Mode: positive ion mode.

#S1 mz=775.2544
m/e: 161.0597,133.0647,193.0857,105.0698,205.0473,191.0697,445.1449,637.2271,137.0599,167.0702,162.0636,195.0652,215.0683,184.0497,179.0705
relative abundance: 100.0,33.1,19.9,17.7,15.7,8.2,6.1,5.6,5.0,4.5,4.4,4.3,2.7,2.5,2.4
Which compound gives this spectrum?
No annotation. RT 281 s.

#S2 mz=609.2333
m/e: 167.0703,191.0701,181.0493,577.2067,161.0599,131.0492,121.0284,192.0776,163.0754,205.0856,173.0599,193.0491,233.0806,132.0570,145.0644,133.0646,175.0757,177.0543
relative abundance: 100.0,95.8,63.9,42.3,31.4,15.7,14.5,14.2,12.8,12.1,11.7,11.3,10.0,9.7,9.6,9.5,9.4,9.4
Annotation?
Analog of HDPP-syringaresinol (COc1cc(C(=O)C(CO)Oc2c(OC)cc(C3OCC4C(c5cc(OC)c(O)c(OC)c5)OCC34)cc2OC)cc(OC)c1O); mass difference -34.0055, -H2O2. So [M+H]+ of C33H36O11. The link is tentative. RT 282 s.
Peak assignments: 131.0492 = C9H7O+; 133.0646 = C9H9O+; 145.0644 = C10H9O+; 161.0599 = C10H9O2+; 163.0754 = C10H11O2+; 167.0703 = C9H11O3+; 173.0599 = C11H9O2+; 175.0757 = C11H11O2+; 181.0493 = C9H9O4+; 191.0701 = C11H11O3+; 192.0776 = C11H12O3+•; 205.0856 = C12H13O3+; 233.0806 = C13H13O4+

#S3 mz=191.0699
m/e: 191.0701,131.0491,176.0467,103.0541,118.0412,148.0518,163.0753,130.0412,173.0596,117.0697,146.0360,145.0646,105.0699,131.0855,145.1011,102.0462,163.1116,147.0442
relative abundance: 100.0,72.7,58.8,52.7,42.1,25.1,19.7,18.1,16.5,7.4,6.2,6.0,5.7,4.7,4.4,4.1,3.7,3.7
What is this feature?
Composition C11H11O3+; not identified further. Co-elutes with S2, which gives this ion as a fragment: possibly formed in the source. RT 282 s.
Peak assignments: 103.0541 = C8H7+; 105.0699 = C8H9+; 117.0697 = C9H9+; 118.0412 = C8H6O+•; 130.0412 = C9H6O+•; 131.0491 = C9H7O+; 145.0646 = C10H9O+; 147.0442 = C9H7O2+; 148.0518 = C9H8O2+•; 163.0753 = C10H11O2+; 173.0596 = C11H9O2+; 176.0467 = C10H8O3+•; 191.0701 = C11H11O3+ (precursor)

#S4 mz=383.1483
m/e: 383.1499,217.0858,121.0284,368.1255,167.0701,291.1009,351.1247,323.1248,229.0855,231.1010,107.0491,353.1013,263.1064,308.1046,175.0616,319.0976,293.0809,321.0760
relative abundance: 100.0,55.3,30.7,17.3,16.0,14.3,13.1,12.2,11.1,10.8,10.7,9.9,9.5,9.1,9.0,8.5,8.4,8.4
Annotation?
Composition C22H23O6+; not identified further. RT 283 s.
Peak assignments: 107.0491 = C7H7O+; 121.0284 = C7H5O2+; 167.0701 = C9H11O3+; 217.0858 = C13H13O3+; 229.0855 = C14H13O3+; 231.1010 = C14H15O3+; 263.1064 = C18H15O2+; 291.1009 = C19H15O3+; 293.0809 = C18H13O4+; 308.1046 = C19H16O4+•; 321.0760 = C19H13O5+; 353.1013 = C20H17O6+; 368.1255 = C21H20O6+•; 383.1499 = C22H23O6+ (precursor)

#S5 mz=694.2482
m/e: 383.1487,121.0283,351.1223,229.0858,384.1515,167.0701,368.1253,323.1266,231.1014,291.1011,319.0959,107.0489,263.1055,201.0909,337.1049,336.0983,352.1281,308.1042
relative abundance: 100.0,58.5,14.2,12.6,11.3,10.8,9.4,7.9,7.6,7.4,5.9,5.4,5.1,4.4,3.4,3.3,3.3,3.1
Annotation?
Likely formula C36H36O13 ([M+NH4]+, ion C36H40NO13+). RT 283 s.
Peak assignments: 107.0489 = C7H7O+; 121.0283 = C7H5O2+; 167.0701 = C9H11O3+; 201.0909 = C13H13O2+; 229.0858 = C14H13O3+; 231.1014 = C14H15O3+; 291.1011 = C19H15O3+; 319.0959 = C20H15O4+; 323.1266 = C20H19O4+; 351.1223 = C21H19O5+; 383.1487 = C22H23O6+

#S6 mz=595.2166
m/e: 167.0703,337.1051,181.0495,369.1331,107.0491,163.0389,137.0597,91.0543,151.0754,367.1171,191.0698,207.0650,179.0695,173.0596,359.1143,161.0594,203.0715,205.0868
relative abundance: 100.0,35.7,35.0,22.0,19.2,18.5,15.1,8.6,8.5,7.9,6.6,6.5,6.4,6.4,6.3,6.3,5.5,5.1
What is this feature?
Composition C32H35O11+; not identified further. RT 285 s.
Peak assignments: 91.0543 = C7H7+; 107.0491 = C7H7O+; 137.0597 = C8H9O2+; 151.0754 = C9H11O2+; 161.0594 = C10H9O2+; 163.0389 = C9H7O3+; 167.0703 = C9H11O3+; 173.0596 = C11H9O2+; 179.0695 = C10H11O3+; 181.0495 = C9H9O4+; 191.0698 = C11H11O3+; 205.0868 = C12H13O3+; 207.0650 = C11H11O4+; 367.1171 = C21H19O6+; 369.1331 = C21H21O6+

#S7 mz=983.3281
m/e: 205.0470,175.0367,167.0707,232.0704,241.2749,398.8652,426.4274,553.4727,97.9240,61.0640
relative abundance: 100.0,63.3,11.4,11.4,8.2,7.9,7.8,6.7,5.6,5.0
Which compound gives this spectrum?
Unassigned. RT 286 s.

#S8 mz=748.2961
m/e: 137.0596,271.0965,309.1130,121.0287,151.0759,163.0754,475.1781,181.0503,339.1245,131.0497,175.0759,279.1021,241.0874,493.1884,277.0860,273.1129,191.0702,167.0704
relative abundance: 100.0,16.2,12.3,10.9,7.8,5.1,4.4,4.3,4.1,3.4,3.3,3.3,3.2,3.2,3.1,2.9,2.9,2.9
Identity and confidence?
Unknown. RT 286 s.

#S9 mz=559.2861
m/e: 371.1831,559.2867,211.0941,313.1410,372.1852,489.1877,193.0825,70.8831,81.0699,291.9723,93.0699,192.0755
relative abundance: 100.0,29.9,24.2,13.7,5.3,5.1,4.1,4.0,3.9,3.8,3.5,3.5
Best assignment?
No annotation. RT 286 s.

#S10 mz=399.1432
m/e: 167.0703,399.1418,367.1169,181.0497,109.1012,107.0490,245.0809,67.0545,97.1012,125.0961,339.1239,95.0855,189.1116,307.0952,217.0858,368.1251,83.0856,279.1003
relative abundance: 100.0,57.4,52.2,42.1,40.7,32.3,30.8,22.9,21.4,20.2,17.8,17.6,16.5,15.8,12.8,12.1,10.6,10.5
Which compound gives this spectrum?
Composition C22H23O7+; not identified further. RT 287 s.
Peak assignments: 67.0545 = C5H7+; 83.0856 = C6H11+; 95.0855 = C7H11+; 97.1012 = C7H13+; 107.0490 = C7H7O+; 109.1012 = C8H13+; 125.0961 = C8H13O+; 167.0703 = C9H11O3+; 181.0497 = C9H9O4+; 217.0858 = C13H13O3+; 245.0809 = C14H13O4+; 367.1169 = C21H19O6+; 368.1251 = C21H20O6+•; 399.1418 = C22H23O7+ (precursor)
Ranked candidates: 0.08 COc1cc(C=C2C(=O)OCC2Cc2cc(OC)c(O)c(OC)c2)cc(OC)c1O as [M+H-H2O]+ (in silico); 0.07 Ciwujiatone, COc1cc(C(=O)C2COC(c3cc(OC)c(O)c(OC)c3)C2CO)cc(OC)c1O as [M+H-2H2O]+; 0.85 none of these

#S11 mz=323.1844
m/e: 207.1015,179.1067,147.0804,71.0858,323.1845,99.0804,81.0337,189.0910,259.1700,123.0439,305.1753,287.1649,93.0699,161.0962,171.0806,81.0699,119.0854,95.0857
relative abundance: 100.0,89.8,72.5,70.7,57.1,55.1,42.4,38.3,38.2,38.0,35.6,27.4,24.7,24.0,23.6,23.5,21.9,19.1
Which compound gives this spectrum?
Composition C18H27O5+; not identified further. RT 290 s.
Peak assignments: 71.0858 = C5H11+; 81.0337 = C5H5O+; 81.0699 = C6H9+; 93.0699 = C7H9+; 95.0857 = C7H11+; 99.0804 = C6H11O+; 119.0854 = C9H11+; 123.0439 = C7H7O2+; 147.0804 = C10H11O+; 161.0962 = C11H13O+; 171.0806 = C12H11O+; 179.1067 = C11H15O2+; 189.0910 = C12H13O2+; 207.1015 = C12H15O3+; 259.1700 = C17H23O2+; 287.1649 = C18H23O3+; 305.1753 = C18H25O4+; 323.1845 = C18H27O5+ (precursor)

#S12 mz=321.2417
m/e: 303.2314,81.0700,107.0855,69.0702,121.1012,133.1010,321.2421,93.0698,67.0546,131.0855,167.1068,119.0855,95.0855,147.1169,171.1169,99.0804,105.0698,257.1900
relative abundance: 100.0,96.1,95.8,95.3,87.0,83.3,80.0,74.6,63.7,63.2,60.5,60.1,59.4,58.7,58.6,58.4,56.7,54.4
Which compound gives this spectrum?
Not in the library, but it fragments like FA 20:3 offset by +13.9793 = +O -H2. That gives C20H32O3 ([M+H]+). The link is tentative. RT 292 s.
Peak assignments: 67.0546 = C5H7+; 69.0702 = C5H9+; 81.0700 = C6H9+; 93.0698 = C7H9+; 95.0855 = C7H11+; 105.0698 = C8H9+; 107.0855 = C8H11+; 119.0855 = C9H11+; 121.1012 = C9H13+; 131.0855 = C10H11+; 133.1010 = C10H13+; 147.1169 = C11H15+; 167.1068 = C10H15O2+; 303.2314 = C20H31O2+; 321.2421 = C20H33O3+ (precursor)

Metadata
Instrument: Q Exactive
Preparation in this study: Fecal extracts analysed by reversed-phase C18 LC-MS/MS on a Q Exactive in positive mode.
Run type: medium control
Dataset: ONR Primary - Rat - fecal
